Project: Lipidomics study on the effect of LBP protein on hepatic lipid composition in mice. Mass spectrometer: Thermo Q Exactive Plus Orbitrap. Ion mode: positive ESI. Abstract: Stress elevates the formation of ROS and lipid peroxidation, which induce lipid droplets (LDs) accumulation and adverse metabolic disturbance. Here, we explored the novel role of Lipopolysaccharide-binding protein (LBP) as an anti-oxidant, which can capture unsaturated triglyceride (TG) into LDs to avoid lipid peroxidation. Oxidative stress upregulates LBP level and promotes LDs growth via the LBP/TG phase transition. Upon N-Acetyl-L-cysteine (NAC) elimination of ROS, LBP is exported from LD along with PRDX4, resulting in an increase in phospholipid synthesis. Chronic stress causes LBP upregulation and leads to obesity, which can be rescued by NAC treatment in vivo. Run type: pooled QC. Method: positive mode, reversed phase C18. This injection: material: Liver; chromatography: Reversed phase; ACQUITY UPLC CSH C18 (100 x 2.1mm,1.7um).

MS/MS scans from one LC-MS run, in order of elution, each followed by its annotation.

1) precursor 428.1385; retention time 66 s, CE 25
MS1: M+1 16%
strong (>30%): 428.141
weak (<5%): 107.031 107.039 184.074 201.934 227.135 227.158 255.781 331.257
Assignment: Unassigned.

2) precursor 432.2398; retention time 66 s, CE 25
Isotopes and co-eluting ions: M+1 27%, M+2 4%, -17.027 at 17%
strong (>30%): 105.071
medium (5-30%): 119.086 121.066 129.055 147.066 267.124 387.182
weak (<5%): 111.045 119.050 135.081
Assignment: Ion formula C24H34NO6+; adduct and structure open. Confidence 1.00.
Fragment ions: m/z 387.182 C22H27O6+ (C2H7N lost) | m/z 147.066 C6H11O4+ | m/z 129.055 C6H9O3+ | m/z 121.066 C8H9O+ | m/z 119.086 C9H11+ | m/z 105.071 C8H9+

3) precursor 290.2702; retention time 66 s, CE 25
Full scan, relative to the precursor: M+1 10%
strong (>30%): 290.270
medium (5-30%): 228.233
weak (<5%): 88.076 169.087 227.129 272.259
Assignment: Ion formula C16H36NO3+; adduct and structure open. Confidence 0.94.
Fragment ions: m/z 290.270 C16H36NO3+ precursor | m/z 228.233 C14H30NO+ (C2H6O2 lost) | m/z 88.076 C4H10NO+
Ranked candidates: 3-[2-hydroxydodecyl(methyl)amino]propane-1,2-diol, CCCCCCCCCCC(O)CN(C)CC(O)CO as [M+H]+, p=0.05 | 2-[decyl-[2-(2-hydroxyethoxy)ethyl]amino]ethanol, CCCCCCCCCCN(CCO)CCOCCO as [M+H]+, p=0.04 | decyl-tris(2-hydroxyethyl)azanium, CCCCCCCCCC[N+](CCO)(CCO)CCO as [M]+, p=0.04 | other, p=0.87

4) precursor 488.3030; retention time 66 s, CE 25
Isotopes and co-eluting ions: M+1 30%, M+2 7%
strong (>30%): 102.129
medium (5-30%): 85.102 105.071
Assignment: Ion formula probably C28H42NO6+. Confidence 0.81.
Fragment ions: m/z 105.071 C8H9+ | m/z 102.129 C6H16N+ | m/z 85.102 C6H13+

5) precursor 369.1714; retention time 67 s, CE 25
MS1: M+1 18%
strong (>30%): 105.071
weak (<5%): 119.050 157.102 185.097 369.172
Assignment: Ion formula C22H25O5+; adduct and structure open. Confidence 0.94.
Fragment ions: m/z 369.172 C22H25O5+ precursor | m/z 105.071 C8H9+

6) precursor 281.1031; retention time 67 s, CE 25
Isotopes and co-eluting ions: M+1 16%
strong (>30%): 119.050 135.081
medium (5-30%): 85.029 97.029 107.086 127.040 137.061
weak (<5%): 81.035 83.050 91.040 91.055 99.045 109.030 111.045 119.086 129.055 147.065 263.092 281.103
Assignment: Ion formula C14H17O6+; adduct and structure open. Confidence 0.99.
Fragment ions: m/z 281.103 C14H17O6+ precursor | m/z 137.061 C8H9O2+ | m/z 135.081 C9H11O+ | m/z 129.055 C6H9O3+ | m/z 127.040 C6H7O3+ | m/z 119.050 C8H7O+ | m/z 107.086 C8H11+ | m/z 99.045 C5H7O2+ | m/z 97.029 C5H5O2+ | m/z 85.029 C4H5O2+

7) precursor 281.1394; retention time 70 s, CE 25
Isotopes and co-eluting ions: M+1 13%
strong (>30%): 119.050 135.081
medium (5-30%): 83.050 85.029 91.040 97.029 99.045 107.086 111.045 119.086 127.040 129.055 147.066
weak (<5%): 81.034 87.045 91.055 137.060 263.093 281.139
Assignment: Ion formula C15H21O5+; adduct and structure open. Confidence 0.96.
Fragment ions: m/z 281.139 C15H21O5+ precursor | m/z 147.066 C6H11O4+ | m/z 137.060 C8H9O2+ | m/z 135.081 C9H11O+ | m/z 129.055 C6H9O3+ | m/z 127.040 C6H7O3+ | m/z 119.086 C9H11+ | m/z 119.050 C8H7O+ | m/z 111.045 C6H7O2+ | m/z 107.086 C8H11+ | m/z 99.045 C5H7O2+ | m/z 97.029 C5H5O2+ | m/z 91.040 C3H7O3+ | m/z 85.029 C4H5O2+ | m/z 83.050 C5H7O+ | m/z 81.034 C5H5O+

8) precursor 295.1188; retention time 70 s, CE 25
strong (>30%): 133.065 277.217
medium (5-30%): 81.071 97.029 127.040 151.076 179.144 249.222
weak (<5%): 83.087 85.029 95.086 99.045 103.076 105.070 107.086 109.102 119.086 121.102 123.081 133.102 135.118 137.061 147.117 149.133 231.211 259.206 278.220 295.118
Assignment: Ion formula C15H19O6+; adduct and structure open. Confidence 0.94.
Fragment ions: m/z 295.118 C15H19O6+ precursor | m/z 179.144 C12H19O+ | m/z 151.076 C9H11O2+ | m/z 133.065 C9H9O+ | m/z 127.040 C6H7O3+ | m/z 97.029 C5H5O2+ | m/z 95.086 C7H11+ | m/z 81.071 C6H9+
